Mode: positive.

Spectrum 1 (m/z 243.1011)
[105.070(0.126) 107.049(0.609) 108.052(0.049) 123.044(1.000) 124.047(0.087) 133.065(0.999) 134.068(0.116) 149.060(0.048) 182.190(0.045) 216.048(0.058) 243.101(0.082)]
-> [M+H]+ of Equol (C15H14O3); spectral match. Oc1ccc(C2COc3cc(O)ccc3C2)cc1. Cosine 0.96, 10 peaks. Retention time: 223 s.
Peak assignments: m/z 243.101 precursor | m/z 149.060 C9H9O2+ | m/z 133.065 C9H9O+ | m/z 123.044 C7H7O2+ | m/z 107.049 C7H7O+ hydroxybenzyl | m/z 105.070 C8H9+

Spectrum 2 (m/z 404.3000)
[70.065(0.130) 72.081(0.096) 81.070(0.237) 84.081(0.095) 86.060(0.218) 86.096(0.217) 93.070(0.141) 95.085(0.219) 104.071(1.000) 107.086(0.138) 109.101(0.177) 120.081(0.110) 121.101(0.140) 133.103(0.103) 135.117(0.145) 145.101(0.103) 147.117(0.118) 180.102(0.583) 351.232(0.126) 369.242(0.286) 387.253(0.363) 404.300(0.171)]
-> Composition C21H42NO6+; not identified further. Another ion of the same compound would help confirm this. Retention time: 219 s.
Peak assignments: m/z 404.300 precursor | m/z 180.102 C10H14NO2+ | m/z 147.117 C11H15+ | m/z 145.101 C11H13+ | m/z 135.117 C10H15+ | m/z 120.081 C8H10N+ | m/z 109.101 C8H13+ | m/z 107.086 C8H11+ | m/z 104.071 C4H10NO2+ | m/z 95.085 C7H11+ | m/z 93.070 C7H9+ | m/z 86.096 C5H12N+ | m/z 86.060 C4H8NO+ | m/z 84.081 C5H10N+ | m/z 81.070 C6H9+ | m/z 72.081 C4H10N+ | m/z 70.065 C4H8N+

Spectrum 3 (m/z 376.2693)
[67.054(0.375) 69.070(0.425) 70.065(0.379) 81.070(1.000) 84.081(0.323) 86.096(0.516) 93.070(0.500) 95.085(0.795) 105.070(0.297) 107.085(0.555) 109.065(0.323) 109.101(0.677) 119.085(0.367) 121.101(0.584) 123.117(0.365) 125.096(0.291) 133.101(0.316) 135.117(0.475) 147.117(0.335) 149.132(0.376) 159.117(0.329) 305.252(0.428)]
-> Composition C19H38NO6+; not identified further. Retention time: 214 s.
Peak assignments: m/z 159.117 C12H15+ | m/z 149.132 C11H17+ | m/z 147.117 C11H15+ | m/z 135.117 C10H15+ | m/z 133.101 C10H13+ | m/z 125.096 C8H13O+ | m/z 123.117 C9H15+ | m/z 119.085 C9H11+ | m/z 109.101 C8H13+ | m/z 109.065 C7H9O+ | m/z 107.085 C8H11+ | m/z 105.070 C8H9+ | m/z 95.085 C7H11+ | m/z 93.070 C7H9+ | m/z 81.070 C6H9+ | m/z 69.070 C5H9+ | m/z 67.054 C5H7+

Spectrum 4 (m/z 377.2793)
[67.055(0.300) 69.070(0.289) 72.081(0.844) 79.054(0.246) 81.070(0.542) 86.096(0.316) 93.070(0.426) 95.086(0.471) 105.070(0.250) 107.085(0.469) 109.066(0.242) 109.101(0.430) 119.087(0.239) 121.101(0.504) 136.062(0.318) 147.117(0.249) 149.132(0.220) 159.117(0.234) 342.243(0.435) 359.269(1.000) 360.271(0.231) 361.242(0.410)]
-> Unknown. Retention time: 225 s.

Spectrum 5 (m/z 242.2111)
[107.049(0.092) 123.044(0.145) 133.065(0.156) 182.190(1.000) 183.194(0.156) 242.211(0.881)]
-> C14H28NO2+; most likely C14H27NO2 as [M+H]+. No structure assigned. Retention time: 221 s.
Peak assignments: m/z 242.211 precursor | m/z 182.190 C12H24N+ | m/z 107.049 C7H7O+

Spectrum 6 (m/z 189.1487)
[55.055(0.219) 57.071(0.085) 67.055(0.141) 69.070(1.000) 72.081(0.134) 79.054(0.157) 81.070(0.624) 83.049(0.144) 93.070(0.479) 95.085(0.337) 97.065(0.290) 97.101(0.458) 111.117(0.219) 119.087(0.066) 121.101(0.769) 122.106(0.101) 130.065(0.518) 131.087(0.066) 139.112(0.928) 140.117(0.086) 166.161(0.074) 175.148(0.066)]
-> C10H21O3+; most likely C10H20O3 as [M+H]+. No structure assigned. Likely class: Fatty Acyls. Retention time: 225 s.
Chance of each structure for C10H20O3 [M+H]+: Methyl 9-hydroxynonanoate, COC(=O)CCCCCCCCO: 0.29 | other: 0.71
Peak assignments: m/z 139.112 C9H15O+ | m/z 111.117 C8H15+ | m/z 97.101 C7H13+ | m/z 97.065 C6H9O+ | m/z 95.085 C7H11+ | m/z 93.070 C7H9+ | m/z 83.049 C5H7O+ | m/z 81.070 C6H9+ | m/z 79.054 C6H7+ | m/z 69.070 C5H9+ | m/z 67.055 C5H7+ | m/z 57.071 C4H9+ | m/z 55.055 C4H7+

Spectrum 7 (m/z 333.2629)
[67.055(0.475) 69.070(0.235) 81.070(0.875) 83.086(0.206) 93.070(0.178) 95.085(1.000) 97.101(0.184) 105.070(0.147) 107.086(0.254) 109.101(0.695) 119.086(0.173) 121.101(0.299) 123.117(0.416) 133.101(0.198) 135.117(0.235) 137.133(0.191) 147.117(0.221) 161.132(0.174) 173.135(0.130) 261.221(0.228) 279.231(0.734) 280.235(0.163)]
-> Level 3: related to the [M+H]+ ion of 13,14-dihydro Prostaglandin F1-alpha, CCCCCC(O)CCC1C(O)CC(O)C1CCCCCCC(=O)O, with -C2H2 (-26.0157 Da). Formula C18H36O5, [M+H]+. Most simply C2H2 fewer, position undetermined. Treat the relationship as a lead only. Retention time: 224 s.
Peak assignments: m/z 279.231 C18H31O2+ | m/z 261.221 C18H29O+ | m/z 161.132 C12H17+ | m/z 147.117 C11H15+ | m/z 137.133 C10H17+ | m/z 135.117 C10H15+ | m/z 133.101 C10H13+ | m/z 123.117 C9H15+ | m/z 119.086 C9H11+ | m/z 109.101 C8H13+ | m/z 107.086 C8H11+ | m/z 105.070 C8H9+ | m/z 97.101 C7H13+ | m/z 95.085 C7H11+ | m/z 93.070 C7H9+ | m/z 83.086 C6H11+ | m/z 81.070 C6H9+ | m/z 69.070 C5H9+ | m/z 67.055 C5H7+

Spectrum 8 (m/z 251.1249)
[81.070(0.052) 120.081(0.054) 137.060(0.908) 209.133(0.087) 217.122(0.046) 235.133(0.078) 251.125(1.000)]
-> Composition C12H20NaO4+; not identified further. Retention time: 216 s.
Peak assignments: m/z 251.125 precursor | m/z 137.060 C8H9O2+ | m/z 81.070 C6H9+

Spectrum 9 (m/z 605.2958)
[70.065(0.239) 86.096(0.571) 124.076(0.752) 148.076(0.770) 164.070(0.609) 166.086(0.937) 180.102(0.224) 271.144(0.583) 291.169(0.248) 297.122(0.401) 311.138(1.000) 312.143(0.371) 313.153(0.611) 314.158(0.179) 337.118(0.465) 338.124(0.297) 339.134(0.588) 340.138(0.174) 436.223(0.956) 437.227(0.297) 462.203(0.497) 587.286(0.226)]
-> C33H41N4O7+; most likely C33H40N4O7 as [M+H]+. No structure assigned. Retention time: 227 s.
Peak assignments: m/z 587.286 C33H39N4O6+ | m/z 436.223 C25H30N3O4+ | m/z 339.134 C19H19N2O4+ | m/z 338.124 C16H20NO7+ | m/z 337.118 C19H17N2O4+ | m/z 311.138 C18H19N2O3+ | m/z 297.122 C17H17N2O3+ | m/z 291.169 C16H23N2O3+ | m/z 271.144 C16H19N2O2+ | m/z 180.102 C10H14NO2+ | m/z 166.086 C9H12NO2+ | m/z 164.070 C9H10NO2+ | m/z 148.076 C9H10NO+ | m/z 124.076 C7H10NO+ | m/z 86.096 C5H12N+ | m/z 70.065 C4H8N+

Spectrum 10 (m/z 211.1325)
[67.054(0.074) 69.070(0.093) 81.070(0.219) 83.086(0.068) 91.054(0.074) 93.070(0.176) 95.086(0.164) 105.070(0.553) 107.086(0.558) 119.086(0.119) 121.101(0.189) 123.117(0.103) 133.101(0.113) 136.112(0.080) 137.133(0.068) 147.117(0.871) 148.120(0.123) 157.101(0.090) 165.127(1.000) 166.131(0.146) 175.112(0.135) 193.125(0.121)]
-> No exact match. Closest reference: FA 12:2;O2 ([M+H]+ 229.1434), shifted by -18.0106 (-H2O). That gives C12H19O3+. The scaffold is a hypothesis. Retention time: 227 s.
Peak assignments: m/z 175.112 C12H15O+ | m/z 165.127 C11H17O+ | m/z 157.101 C12H13+ | m/z 147.117 C11H15+ | m/z 137.133 C10H17+ | m/z 133.101 C10H13+ | m/z 123.117 C9H15+ | m/z 119.086 C9H11+ | m/z 107.086 C8H11+ | m/z 105.070 C8H9+ | m/z 95.086 C7H11+ | m/z 93.070 C7H9+ | m/z 91.054 C7H7+ | m/z 83.086 C6H11+ | m/z 81.070 C6H9+ | m/z 69.070 C5H9+ | m/z 67.054 C5H7+

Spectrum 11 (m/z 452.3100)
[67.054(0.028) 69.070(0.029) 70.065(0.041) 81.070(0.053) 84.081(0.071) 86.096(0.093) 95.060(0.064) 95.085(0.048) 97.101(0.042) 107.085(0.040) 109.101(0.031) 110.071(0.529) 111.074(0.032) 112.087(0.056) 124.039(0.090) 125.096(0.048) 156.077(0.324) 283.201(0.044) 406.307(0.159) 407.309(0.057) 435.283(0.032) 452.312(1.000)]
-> Tentative composition C24H42N3O5+. Retention time: 214 s.
Chance of each structure for C24H41N3O5 [M+H]+: O=C(O)CCCCCCCCCCCCCCCCC(=O)NC(Cc1cnc[nH]1)C(=O)O (in silico): 0.21 | other: 0.79
Peak assignments: m/z 452.312 precursor | m/z 435.283 C24H39N2O5+ | m/z 406.307 C23H40N3O3+ | m/z 283.201 C15H27N2O3+ | m/z 156.077 C6H10N3O2+ | m/z 125.096 C8H13O+ | m/z 124.039 C6H6NO2+ | m/z 112.087 C5H10N3+ | m/z 110.071 C5H8N3+ | m/z 109.101 C8H13+ | m/z 107.085 C8H11+ | m/z 97.101 C7H13+ | m/z 95.085 C7H11+ | m/z 95.060 C5H7N2+ | m/z 86.096 C5H12N+ | m/z 84.081 C5H10N+ | m/z 81.070 C6H9+ | m/z 70.065 C4H8N+ | m/z 69.070 C5H9+ | m/z 67.054 C5H7+

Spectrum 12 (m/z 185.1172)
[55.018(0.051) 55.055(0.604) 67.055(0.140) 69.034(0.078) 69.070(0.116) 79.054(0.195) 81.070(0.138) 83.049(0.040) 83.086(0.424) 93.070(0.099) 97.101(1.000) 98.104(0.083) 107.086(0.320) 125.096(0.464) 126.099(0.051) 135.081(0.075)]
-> Composition C10H17O3+; not identified further. Retention time: 219 s.
Peak assignments: m/z 135.081 C9H11O+ | m/z 125.096 C8H13O+ | m/z 107.086 C8H11+ | m/z 97.101 C7H13+ | m/z 93.070 C7H9+ | m/z 83.086 C6H11+ | m/z 83.049 C5H7O+ | m/z 81.070 C6H9+ | m/z 79.054 C6H7+ | m/z 69.070 C5H9+ | m/z 69.034 C4H5O+ | m/z 67.055 C5H7+ | m/z 55.055 C4H7+ | m/z 55.018 C3H3O+

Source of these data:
Species: Mus musculus
MS platform: Q Exactive
Medium: high-fat diet
Health: healthy
Material: feces
Method: RPLC positive mode Q Exactive
Treatment: air (control)
Time: age 10 weeks
Genotype: Ldlr knockout
Title: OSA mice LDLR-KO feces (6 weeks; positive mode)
